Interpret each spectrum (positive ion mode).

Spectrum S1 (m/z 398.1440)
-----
picco 218.081: 100 C12H12NO3+ (C6H12O6 lost)
picco 118.050: 16 C4H8NO3+
picco 130.065: 11 C9H8N+
picco 236.092: 10 C12H14NO4+ (C6H10O5 lost)
picco 131.049: 9 C9H7O+
picco 219.084: 9
picco 100.039: 7 C4H6NO2+
picco 362.123: 5 C18H20NO7+ (2 H2O lost)
picco 380.134: 5 C18H22NO8+ (H2O lost)
picco 398.144: 4 C18H24NO9+ (precursor)
-----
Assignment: Ion formula C18H24NO9+; adduct and structure open. (p = 1.00). It comes off at 1.8 min.

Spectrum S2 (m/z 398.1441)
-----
picco 218.081: 100 C12H12NO3+ (C6H12O6 lost)
picco 118.050: 14 C4H8NO3+
picco 130.065: 11 C9H8N+
picco 236.092: 9 C12H14NO4+ (C6H10O5 lost)
picco 100.039: 8 C4H6NO2+
picco 219.085: 7
picco 131.049: 7 C9H7O+
picco 362.123: 6 C18H20NO7+ (2 H2O lost)
picco 380.133: 4 C18H22NO8+ (H2O lost)
picco 398.144: 4 C18H24NO9+ (precursor)
-----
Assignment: Ion formula C18H24NO9+; adduct and structure open. (p = 1.00). It comes off at 1.9 min.

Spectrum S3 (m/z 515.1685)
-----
picco 218.048: 100 C8H12NO4S+
picco 172.043: 94 C7H10NO2S+
picco 217.064: 59
picco 160.043: 48
picco 220.043: 29
picco 362.090: 24 C14H20NO8S+ (C8H11NO2 lost)
picco 127.039: 24 C6H7O3+
picco 335.106: 23 C16H19N2O4S+ (C6H12O6 lost)
picco 176.071: 15
picco 200.037: 15 C8H10NO3S+
-----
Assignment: Likely formula C22H30N2O10S ([M+H]+, ion C22H31N2O10S+). Likely class: Carboxylic acids and derivatives. (p = 0.96). It comes off at 2.1 min.

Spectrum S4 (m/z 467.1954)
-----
picco 308.160: 100 C15H22N3O4+ (C6H9NO2S lost)
picco 116.071: 73 C5H10NO2+
picco 133.097: 63 C5H13N2O2+
picco 115.087: 50 C5H11N2O+
picco 160.043: 27
picco 217.064: 27
picco 467.196: 22 C21H31N4O6S+ (precursor)
picco 127.087: 16 C6H11N2O+
picco 309.164: 13
picco 176.071: 12
-----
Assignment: Likely formula C21H30N4O6S ([M+H]+, ion C21H31N4O6S+). Likely class: Carboxylic acids and derivatives. (p = 0.93). It comes off at 2.4 min.
Structure candidates for C21H30N4O6S [M+H]+, most likely first: 0.22 CC1(C)SC(C(NC(=O)Cc2ccccc2)C(=O)NCCCC(N)C(=O)O)NC1C(=O)O (in silico); 0.78 none of these

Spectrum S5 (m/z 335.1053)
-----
picco 217.064: 100
picco 220.043: 52
picco 116.071: 17 C5H10NO2+
picco 160.043: 16
picco 317.095: 14 C16H17N2O3S+ (H2O lost)
picco 335.106: 13 C16H19N2O4S+ (precursor)
picco 176.071: 8
picco 218.067: 6
picco 203.081: 5 C11H11N2O2+ (C5H8O2S lost)
picco 114.037: 5 C5H8NS+
-----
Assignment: [M+H]+ of C16H18N2O4S. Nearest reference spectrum Penicillin G, CC1(C)SC2C(NC(=O)Cc3ccccc3)C(=O)N2C1C(=O)O; the fit is partial, so an isomer is as likely. Belongs to Organic acids and derivatives > Carboxylic acids and derivatives. It comes off at 2.6 min.

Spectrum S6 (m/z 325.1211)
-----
picco 174.058: 100 C7H12NO2S+ (C8H9NO2 lost)
picco 128.053: 53 C6H10NS+ (C9H11NO4 lost)
picco 191.085: 26 C7H15N2O2S+ (C8H6O2 lost)
picco 325.122: 11 C15H21N2O4S+ (precursor)
picco 307.111: 10 C15H19N2O3S+ (H2O lost)
picco 134.060: 10 C8H8NO+ (C7H13NO3S lost)
picco 100.039: 10 C4H6NO2+
picco 107.049: 9 C7H7O+
picco 160.043: 8
picco 152.070: 8 C8H10NO2+ (C7H11NO2S lost)
-----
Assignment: Ion formula C15H21N2O4S+; adduct and structure open. Likely class: Carboxylic acids and derivatives. (p = 0.95). It comes off at 2.7 min.

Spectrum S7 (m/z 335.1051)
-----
picco 217.064: 100
picco 220.042: 55
picco 160.043: 19
picco 116.070: 15 C5H10NO2+
picco 317.095: 11 C16H17N2O3S+ (H2O lost)
picco 335.106: 10 C16H19N2O4S+ (precursor)
picco 203.081: 7 C11H11N2O2+ (C5H8O2S lost)
picco 176.071: 6
picco 114.037: 5 C5H8NS+
picco 218.067: 5
-----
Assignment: Putatively Penicillin G (C16H18N2O4S, [M+H]+): CC1(C)SC2C(NC(=O)Cc3ccccc3)C(=O)N2C1C(=O)O. Compound class: Carboxylic acids and derivatives. It comes off at 2.7 min.

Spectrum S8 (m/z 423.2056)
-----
picco 264.171: 100 C14H22N3O2+ (C6H9NO2S lost)
picco 423.206: 64 C20H31N4O4S+ (precursor)
picco 217.064: 24
picco 247.144: 21 C14H19N2O2+ (C6H12N2O2S lost)
picco 129.102: 17 C6H13N2O+
picco 160.043: 16
picco 146.129: 13 C6H16N3O+
picco 176.071: 13
picco 246.160: 11 C14H20N3O+ (C6H11NO3S lost)
picco 220.042: 10
-----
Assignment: Likely formula C20H30N4O4S ([M+H]+, ion C20H31N4O4S+). Likely class: Carboxylic acids and derivatives. (p = 0.92). It comes off at 2.8 min.
Structure candidates for C20H30N4O4S [M+H]+, most likely first: 0.19 CC1(C)SC(C(NC(=O)Cc2ccccc2)C(=O)NCCCCN)NC1C(=O)O (in silico); 0.08 ampicilloyl-butylamine, CCCCNC(=O)C(NC(=O)C(N)c1ccccc1)C1NC(C(=O)O)C(C)(C)S1; 0.73 none of these

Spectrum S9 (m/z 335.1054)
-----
picco 217.064: 100
picco 220.043: 50
picco 160.043: 16
picco 116.070: 15 C5H10NO2+
picco 317.095: 11 C16H17N2O3S+ (H2O lost)
picco 335.106: 9 C16H19N2O4S+ (precursor)
picco 114.037: 7 C5H8NS+
picco 203.081: 5 C11H11N2O2+ (C5H8O2S lost)
picco 176.070: 5
picco 171.059: 5 C7H11N2OS+ (C9H8O3 lost)
-----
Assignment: [M+H]+, C16H18N2O4S, c1(CC(=O)NC2C(=O)N3C2SC(C)(C)C3C(=O)O)ccccc1, Penicillin G [level 2]. Belongs to Carboxylic acids and derivatives. It comes off at 2.9 min.

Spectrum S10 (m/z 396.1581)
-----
picco 160.043: 100
picco 219.113: 87 C12H15N2O2+ (C6H11NO3S lost)
picco 101.071: 28 C4H9N2O+
picco 217.064: 24
picco 176.071: 21
picco 114.037: 21 C5H8NS+
picco 220.043: 11
picco 237.123: 9 C12H17N2O3+ (C6H9NO2S lost)
picco 120.081: 7 C8H10N+
picco 335.106: 7 C16H19N2O4S+ (C2H7NO lost)
-----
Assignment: Likely formula C18H25N3O5S ([M+H]+, ion C18H26N3O5S+). Likely class: Carboxylic acids and derivatives. (p = 0.90). It comes off at 2.9 min.
Structure candidates for C18H25N3O5S [M+H]+, most likely first: 0.16 CC1(C)SC(C(NC(=O)Cc2ccccc2)C(=O)NCCO)NC1C(=O)O (in silico); 0.84 none of these

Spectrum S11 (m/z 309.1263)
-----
picco 174.058: 100 C7H12NO2S+ (C8H9NO lost)
picco 128.053: 75 C6H10NS+ (C9H11NO3 lost)
picco 309.126: 59 C15H21N2O3S+ (precursor)
picco 160.043: 33
picco 263.121: 19 C14H19N2OS+ (CH2O2 lost)
picco 136.076: 15 C8H10NO+ (C7H11NO2S lost)
picco 100.039: 13 C4H6NO2+
picco 177.102: 12 C10H13N2O+ (C5H8O2S lost)
picco 146.063: 10 C6H12NOS+ (C9H9NO2 lost)
picco 241.031: 9
-----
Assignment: Ion formula C15H21N2O3S+; adduct and structure open. Likely class: Carboxylic acids and derivatives. (p = 0.91). It comes off at 2.9 min.

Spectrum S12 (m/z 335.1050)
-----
picco 217.064: 100
picco 220.043: 54
picco 116.071: 17 C5H10NO2+
picco 160.043: 14
picco 317.095: 12 C16H17N2O3S+ (H2O lost)
picco 335.106: 8 C16H19N2O4S+ (precursor)
picco 176.071: 7
picco 123.080: 5
picco 203.081: 5 C11H11N2O2+ (C5H8O2S lost)
picco 218.067: 5
-----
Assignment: Tentative: Penicillin G (C16H18N2O4S, [M+H]+), CC1(C)SC2C(NC(=O)Cc3ccccc3)C(=O)N2C1C(=O)O, or a close isomer. Class: Carboxylic acids and derivatives. It comes off at 2.9 min.

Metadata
Species: Mus musculus
MS platform: Q Exactive
Study design: Primary mouse neuronal cultures were fractionated by C18 reversed-phase chromatography and the collected fractions analysed by untargeted LC-MS/MS.
Extract: methanol-water (1:1), C18 fractions
Material: primary neuronal culture
Method: Q Exactive, C18 reverse phase, ESI positive, data-dependent MS/MS
Dataset: Mice neuronal culture C18-collected fractions
MassIVE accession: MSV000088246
